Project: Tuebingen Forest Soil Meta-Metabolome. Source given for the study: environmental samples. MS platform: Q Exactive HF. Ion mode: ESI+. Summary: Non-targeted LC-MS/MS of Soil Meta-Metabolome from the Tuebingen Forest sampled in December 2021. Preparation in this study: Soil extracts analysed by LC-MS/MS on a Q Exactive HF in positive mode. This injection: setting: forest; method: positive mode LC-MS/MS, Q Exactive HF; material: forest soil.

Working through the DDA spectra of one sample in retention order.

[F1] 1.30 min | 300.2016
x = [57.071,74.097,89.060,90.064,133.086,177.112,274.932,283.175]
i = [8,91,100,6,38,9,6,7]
assignment = ["C4H9+","","C4H9O2+","","","","","C12H27O7+ loss of NH3"]
Result: Composition C12H30NO7+; not identified further. Estimated probability 1.00.

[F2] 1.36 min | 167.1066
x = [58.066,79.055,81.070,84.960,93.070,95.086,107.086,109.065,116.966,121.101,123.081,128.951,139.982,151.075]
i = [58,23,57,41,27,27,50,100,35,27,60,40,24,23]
assignment = ["","C6H7+ loss of C4H8O2","C6H9+ loss of C4H6O2","","C7H9+ loss of C3H6O2","C7H11+ loss of C3H4O2","C8H11+ loss of C2H4O2","C7H9O+ loss of C3H6O","","","C8H11O+ loss of C2H4O","","","C9H11O2+ loss of CH4"]
Result: Composition C10H15O2+; not identified further. Estimated probability 1.00.

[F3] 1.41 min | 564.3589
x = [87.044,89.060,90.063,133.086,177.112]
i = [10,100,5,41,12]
assignment = ["C4H7O2+","C4H9O2+","","","C8H17O4+"]
Result: Formula C24H50O13, ion [M+NH4]+. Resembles dodecaethylene glycol (OCCOCCOCCOCCOCCOCCOCCOCCOCCOCCOCCOCCO) but not peak for peak; possibly an isomer.

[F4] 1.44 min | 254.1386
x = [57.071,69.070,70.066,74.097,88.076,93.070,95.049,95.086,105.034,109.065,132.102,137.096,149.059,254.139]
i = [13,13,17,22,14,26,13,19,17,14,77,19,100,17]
assignment = ["C4H9+","C5H9+","C4H8N+","C4H12N+","C4H10NO+","C7H9+","C6H7O+","C7H11+","C7H5O+","C7H9O+","C6H14NO2+","C9H13O+","C9H9O2+","C13H20NO4+ (precursor)"]
Result: C13H20NO4+; most likely C13H19NO4 as [M+H]+. No structure assigned. Estimated probability 0.95.
Possible structures for C13H19NO4 [M+H]+ (probability): 2-[bis(2-hydroxyethyl)amino]ethyl benzoate, O=C(OCCN(CCO)CCO)c1ccccc1 (in silico): 10%; something else: 90%

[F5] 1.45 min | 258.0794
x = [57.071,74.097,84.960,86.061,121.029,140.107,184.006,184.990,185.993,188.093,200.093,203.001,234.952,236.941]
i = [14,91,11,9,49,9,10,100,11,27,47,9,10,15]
assignment = ["C4H9+","C4H12N+","","C4H8NO+","C7H5O2+","C8H14NO+","C7H6NO3S+ loss of C4H10O","C7H5O4S+ loss of C4H11N","","C8H14NO4+ loss of C3H2S","C9H14NO4+ loss of C2H2S","","",""]
Result: C11H16NO4S+; most likely C11H15NO4S as [M+H]+. No structure assigned. Estimated probability 0.94.

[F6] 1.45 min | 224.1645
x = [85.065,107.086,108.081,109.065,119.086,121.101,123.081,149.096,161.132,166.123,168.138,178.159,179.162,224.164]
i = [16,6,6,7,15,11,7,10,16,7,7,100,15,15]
assignment = ["C5H9O+","C8H11+","C7H10N+","C7H9O+","C9H11+","","C8H11O+","C10H13O+ loss of C3H9NO","C12H17+ loss of CH5NO2","C10H16NO+ loss of C3H6O","C10H18NO+ loss of C3H4O","C12H20N+ loss of CH2O2","","C13H22NO2+ (precursor)"]
Result: C13H22NO2+; most likely C13H21NO2 as [M+H]+. No structure assigned. Estimated probability 0.91.

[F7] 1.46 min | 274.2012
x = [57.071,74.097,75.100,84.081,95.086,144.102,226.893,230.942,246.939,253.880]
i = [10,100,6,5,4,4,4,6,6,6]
assignment = ["C4H9+","","","","C7H11+","","","","",""]
Result: Composition C14H28NO4+; not identified further. Estimated probability 0.96.

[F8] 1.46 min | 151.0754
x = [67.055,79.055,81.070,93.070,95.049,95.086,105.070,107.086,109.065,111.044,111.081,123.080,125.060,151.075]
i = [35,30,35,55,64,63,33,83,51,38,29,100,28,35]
assignment = ["C5H7+ loss of C4H4O2","C6H7+ loss of C3H4O2","C6H9+ loss of C3H2O2","C7H9+ loss of C2H2O2","C6H7O+ loss of C3H4O","C7H11+ loss of C2O2","C8H9+ loss of CH2O2","C8H11+ loss of CO2","C7H9O+ loss of C2H2O","C6H7O2+ loss of C3H4","","C8H11O+ loss of CO","C7H9O2+ loss of C2H2","C9H11O2+ (precursor)"]
Result: Composition C9H11O2+; not identified further. Estimated probability 1.00.

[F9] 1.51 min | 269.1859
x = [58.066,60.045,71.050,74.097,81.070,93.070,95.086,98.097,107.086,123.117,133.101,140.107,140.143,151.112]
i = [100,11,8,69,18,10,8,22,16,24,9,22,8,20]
assignment = ["C3H8N+","C2H6NO+","C4H7O+","C4H12N+","C6H9+","C7H9+","C7H11+","C6H12N+","C8H11+","C9H15+","","C8H14NO+","C9H18N+","C10H15O+"]
Result: Composition C14H25N2O3+; not identified further. This ion alone may not settle the call. Estimated probability 0.98.

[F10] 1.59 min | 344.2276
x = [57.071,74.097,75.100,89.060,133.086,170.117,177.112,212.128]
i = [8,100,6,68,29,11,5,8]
assignment = ["C4H9+","","","C4H9O2+","","C9H16NO2+","C8H17O4+","C11H18NO3+"]
Result: Composition C14H34NO8+; not identified further. Class: Organooxygen compounds. Estimated probability 1.00.

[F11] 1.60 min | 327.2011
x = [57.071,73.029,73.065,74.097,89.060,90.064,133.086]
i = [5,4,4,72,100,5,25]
assignment = ["C4H9+","C3H5O2+","C4H9O+","","C4H9O2+","",""]
Result: heptaethylene glycol, OCCOCCOCCOCCOCCOCCOCCO; C14H30O8, [M+H]+. No standard was run. Estimated probability 0.94.
Possible structures for C14H30O8 [M+H]+ (probability): heptaethylene glycol, OCCOCCOCCOCCOCCOCCOCCO: 94%; something else: 6%

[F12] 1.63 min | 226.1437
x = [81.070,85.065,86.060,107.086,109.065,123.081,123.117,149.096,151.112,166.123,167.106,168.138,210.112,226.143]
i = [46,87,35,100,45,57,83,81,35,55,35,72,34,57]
assignment = ["C6H9+","C5H9O+","C4H8NO+","C8H11+","C7H9O+","C8H11O+","C9H15+","C10H13O+ loss of C2H7NO2","C10H15O+ loss of C2H5NO2","C10H16NO+ loss of C2H4O2","C10H15O2+ loss of C2H5NO","C10H18NO+ loss of C2H2O2","C11H16NO3+ loss of CH4","C12H20NO3+ (precursor)"]
Result: Best ion formula, uncertain: C12H20NO3+. Estimated probability 0.90.

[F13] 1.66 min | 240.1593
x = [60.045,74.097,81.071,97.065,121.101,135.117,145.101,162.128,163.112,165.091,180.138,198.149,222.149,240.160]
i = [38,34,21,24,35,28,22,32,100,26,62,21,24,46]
assignment = ["C2H6NO+","C4H12N+","C6H9+","C6H9O+","","C10H15+","","C11H16N+ loss of C2H6O3","C11H15O+ loss of C2H7NO2","C10H13O2+ loss of C3H9NO","C11H18NO+ loss of C2H4O2","C11H20NO2+ loss of C2H2O","C13H20NO2+ loss of H2O","C13H22NO3+ (precursor)"]
Result: Composition C13H22NO3+; not identified further. Estimated probability 0.99.

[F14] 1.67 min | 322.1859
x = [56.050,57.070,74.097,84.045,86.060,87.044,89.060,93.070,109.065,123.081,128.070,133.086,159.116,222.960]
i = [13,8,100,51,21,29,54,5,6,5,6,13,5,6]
assignment = ["C3H6N+","C4H9+","C4H12N+","C4H6NO+","C4H8NO+","C4H7O2+","C4H9O2+","C7H9+","C7H9O+","C8H11O+","C6H10NO2+","","",""]
Result: Composition C14H28NO7+; not identified further. Estimated probability 0.95.

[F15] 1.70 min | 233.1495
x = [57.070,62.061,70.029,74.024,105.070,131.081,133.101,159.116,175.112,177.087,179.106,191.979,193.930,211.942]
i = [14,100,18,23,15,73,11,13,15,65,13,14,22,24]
assignment = ["C4H9+","C2H8NO+","C3H4NO+","C2H4NO2+","C8H9+","","","","","C6H13N2O4+ loss of C4H8","","","",""]
Result: C10H21N2O4+; most likely C10H20N2O4 as [M+H]+. No structure assigned. Estimated probability 0.93.
Possible structures for C10H20N2O4 [M+H]+ (probability): CON(C)C(=O)C(C)NC(=O)OC(C)(C)C: 20%; something else: 80%

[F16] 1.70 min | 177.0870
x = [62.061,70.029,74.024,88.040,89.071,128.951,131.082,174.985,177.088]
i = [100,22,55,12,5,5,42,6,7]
assignment = ["C2H8NO+","C3H4NO+","C2H4NO2+","C3H6NO2+ loss of C3H7NO2","C3H9N2O+ loss of C3H4O3","","","","C6H13N2O4+ (precursor)"]
Result: C6H13N2O4+; most likely C6H12N2O4 as [M+H]+. No structure assigned. Estimated probability 0.95.

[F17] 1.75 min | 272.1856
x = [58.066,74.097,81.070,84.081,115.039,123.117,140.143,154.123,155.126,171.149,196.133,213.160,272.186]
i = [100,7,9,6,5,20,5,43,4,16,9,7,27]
assignment = ["C3H8N+","C4H12N+","C6H9+","C5H10N+","C5H7O3+","C9H15+","C9H18N+","C9H16NO+","","","C11H18NO2+ loss of C3H8O2","","C14H26NO4+ (precursor)"]
Result: C14H26NO4+; most likely C14H25NO4 as [M+H]+. No structure assigned. Estimated probability 0.99.
Possible structures for C14H25NO4 [M+H]+ (probability): CC1(C)CC(OC(=O)CCCC(=O)O)CC(C)(C)N1: 11%; COC(=O)CCC(=O)OC1CC(C)(C)NC(C)(C)C1: 9%; something else: 80%

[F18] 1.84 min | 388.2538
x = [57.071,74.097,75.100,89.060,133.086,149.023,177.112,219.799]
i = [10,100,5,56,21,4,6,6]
assignment = ["C4H9+","","","C4H9O2+","","C8H5O3+","C8H17O4+",""]
Result: Composition C16H38NO9+; not identified further. Class: Organooxygen compounds. Estimated probability 0.91.

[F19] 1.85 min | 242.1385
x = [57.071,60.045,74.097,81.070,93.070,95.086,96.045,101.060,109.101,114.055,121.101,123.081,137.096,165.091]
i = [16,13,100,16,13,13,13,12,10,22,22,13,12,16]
assignment = ["C4H9+","","","C6H9+","C7H9+","C7H11+","","C5H9O2+","C8H13+","","","C8H11O+","C9H13O+","C10H13O2+ loss of C2H7NO2"]
Result: Composition C12H20NO4+; not identified further. Estimated probability 0.99.

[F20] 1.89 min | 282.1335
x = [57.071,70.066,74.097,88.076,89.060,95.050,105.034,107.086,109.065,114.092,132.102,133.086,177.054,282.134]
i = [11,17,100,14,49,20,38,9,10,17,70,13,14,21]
assignment = ["C4H9+","C4H8N+","C4H12N+","C4H10NO+","C4H9O2+","C6H7O+","C7H5O+","C8H11+","C7H9O+","C6H12NO+","C6H14NO2+","","","C14H20NO5+ (precursor)"]
Result: Composition C14H20NO5+; not identified further. Estimated probability 0.98.

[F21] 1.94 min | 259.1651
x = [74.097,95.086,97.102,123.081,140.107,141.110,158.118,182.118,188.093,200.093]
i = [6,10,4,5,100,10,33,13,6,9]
assignment = ["C4H12N+","C7H11+","C7H13+","C8H11O+","C8H14NO+","","C8H16NO2+","C10H16NO2+ loss of C2H7NO2","","C9H14NO4+ loss of C3H9N"]
Result: Composition C12H23N2O4+; not identified further. Estimated probability 1.00.

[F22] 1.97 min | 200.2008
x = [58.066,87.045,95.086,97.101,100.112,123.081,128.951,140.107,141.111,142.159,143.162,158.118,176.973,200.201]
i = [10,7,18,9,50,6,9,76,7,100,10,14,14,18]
assignment = ["C3H8N+","","C7H11+","C7H13+","C6H14N+","","","","","C9H20N+ loss of C3H6O","","","","C12H26NO+ (precursor)"]
Result: C12H26NO+; most likely C12H25NO as [M+H]+. No structure assigned. Estimated probability 0.98.

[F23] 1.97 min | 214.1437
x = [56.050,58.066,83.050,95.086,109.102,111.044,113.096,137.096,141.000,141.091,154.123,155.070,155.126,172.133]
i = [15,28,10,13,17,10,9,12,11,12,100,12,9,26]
assignment = ["C3H6N+","C3H8N+","C5H7O+","C7H11+","C8H13+","C6H7O2+","C7H13O+","C9H13O+ loss of C2H7NO2","","C8H13O2+ loss of C3H7NO","C9H16NO+ loss of C2H4O2","C8H11O3+ loss of C3H9N","","C9H18NO2+ loss of C2H2O"]
Result: Composition C11H20NO3+; not identified further. Estimated probability 0.99.

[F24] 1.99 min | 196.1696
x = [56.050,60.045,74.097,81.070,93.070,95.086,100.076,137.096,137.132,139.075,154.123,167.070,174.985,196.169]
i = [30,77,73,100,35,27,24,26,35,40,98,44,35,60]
assignment = ["C3H6N+","C2H6NO+","C4H12N+","C6H9+","C7H9+","C7H11+","C5H10NO+ loss of C7H12","C9H13O+ loss of C3H9N","C10H17+ loss of C2H5NO","","C9H16NO+ loss of C3H6","","","C12H22NO+ (precursor)"]
Result: Composition C12H22NO+; not identified further. Estimated probability 0.99.

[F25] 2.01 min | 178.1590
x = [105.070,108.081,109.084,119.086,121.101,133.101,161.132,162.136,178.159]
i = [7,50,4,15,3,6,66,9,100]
assignment = ["C8H9+ loss of C4H11N","C7H10N+ loss of C5H10","","C9H11+ loss of C3H9N","","","C12H17+ loss of NH3","","C12H20N+ (precursor)"]
Result: Composition C12H20N+; not identified further. Estimated probability 0.99.

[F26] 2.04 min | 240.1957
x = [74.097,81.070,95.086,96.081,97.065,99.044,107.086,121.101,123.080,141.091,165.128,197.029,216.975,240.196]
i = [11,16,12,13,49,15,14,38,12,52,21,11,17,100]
assignment = ["C4H12N+","C6H9+","C7H11+","C6H10N+","C6H9O+","C5H7O2+","C8H11+","","C8H11O+","C8H13O2+ loss of C6H13N","C11H17O+ loss of C3H9NO","","","C14H26NO2+ (precursor)"]
Result: Composition C14H26NO2+; not identified further. Estimated probability 0.90.

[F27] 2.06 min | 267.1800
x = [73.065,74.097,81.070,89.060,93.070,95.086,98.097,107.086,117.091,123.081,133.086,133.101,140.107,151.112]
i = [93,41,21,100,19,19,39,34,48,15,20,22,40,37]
assignment = ["C4H9O+","","C6H9+","C4H9O2+","C7H9+","C7H11+","","C8H11+","C6H13O2+","C8H11O+","","","","C10H15O+"]
Result: C12H27O6+; most likely C12H26O6 as [M+H]+. No structure assigned. Class: Organooxygen compounds. Estimated probability 0.97.
Possible structures for C12H26O6 [M+H]+ (probability): 3,6,9,12,15-Pentaoxaheptadecan-1-ol, CCOCCOCCOCCOCCOCCO: 26%; something else: 74%

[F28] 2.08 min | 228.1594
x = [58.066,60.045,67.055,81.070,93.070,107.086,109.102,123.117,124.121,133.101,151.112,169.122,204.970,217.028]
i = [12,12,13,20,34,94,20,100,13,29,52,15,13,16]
assignment = ["","","C5H7+","C6H9+","C7H9+","C8H11+","C8H13+","C9H15+","","","C10H15O+ loss of C2H7NO2","C10H17O2+ loss of C2H5NO","",""]
Result: C12H22NO3+; most likely C12H18O3 as [M+NH4]+. No structure assigned. Class: Prenol lipids. Estimated probability 0.97.

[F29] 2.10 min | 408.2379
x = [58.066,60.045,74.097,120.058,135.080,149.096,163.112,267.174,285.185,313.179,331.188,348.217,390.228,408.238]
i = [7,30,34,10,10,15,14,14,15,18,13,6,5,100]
assignment = ["C3H8N+","C2H6NO+","C4H12N+","C8H8O+•","C9H11O+","C10H13O+","C11H15O+","C19H23O+","C19H25O2+","","","C20H30NO4+ loss of C2H4O2","C22H32NO5+ loss of H2O","C22H34NO6+ (precursor)"]
Result: Composition C22H34NO6+; not identified further. Estimated probability 0.99.

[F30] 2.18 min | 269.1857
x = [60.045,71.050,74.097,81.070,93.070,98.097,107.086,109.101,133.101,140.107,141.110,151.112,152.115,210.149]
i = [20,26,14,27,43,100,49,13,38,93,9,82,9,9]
assignment = ["C2H6NO+","C4H7O+","C4H12N+","C6H9+","C7H9+","C6H12N+","C8H11+","C8H13+","","C8H14NO+","","C10H15O+","","C12H20NO2+ loss of C2H5NO"]
Result: Composition C14H25N2O3+; not identified further. This ion alone may not settle the call. Estimated probability 0.97.

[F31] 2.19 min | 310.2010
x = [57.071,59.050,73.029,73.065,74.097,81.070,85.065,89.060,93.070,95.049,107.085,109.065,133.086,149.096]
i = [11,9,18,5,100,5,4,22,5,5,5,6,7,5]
assignment = ["C4H9+","C3H7O+","C3H5O2+","C4H9O+","","C6H9+","C5H9O+","","C7H9+","C6H7O+","C8H11+","C7H9O+","","C10H13O+"]
Result: Composition C17H28NO4+; not identified further. Estimated probability 1.00.

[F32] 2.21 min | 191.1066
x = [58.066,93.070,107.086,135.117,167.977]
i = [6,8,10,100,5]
assignment = ["","C7H9+ loss of C5H6O2","C8H11+ loss of C4H4O2","C10H15+ loss of C2O2",""]
Result: Composition C12H15O2+; not identified further. Estimated probability 1.00.

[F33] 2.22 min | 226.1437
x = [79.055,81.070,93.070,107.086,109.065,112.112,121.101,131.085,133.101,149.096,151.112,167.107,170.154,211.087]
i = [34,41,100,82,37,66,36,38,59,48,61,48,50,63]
assignment = ["C6H7+","C6H9+","C7H9+","C8H11+","C7H9O+","","","","","C10H13O+ loss of C2H7NO2","C10H15O+ loss of C2H5NO2","C10H15O2+ loss of C2H5NO","C10H20NO+ loss of C2O2",""]
Result: Composition C12H20NO3+; not identified further. Estimated probability 0.94.
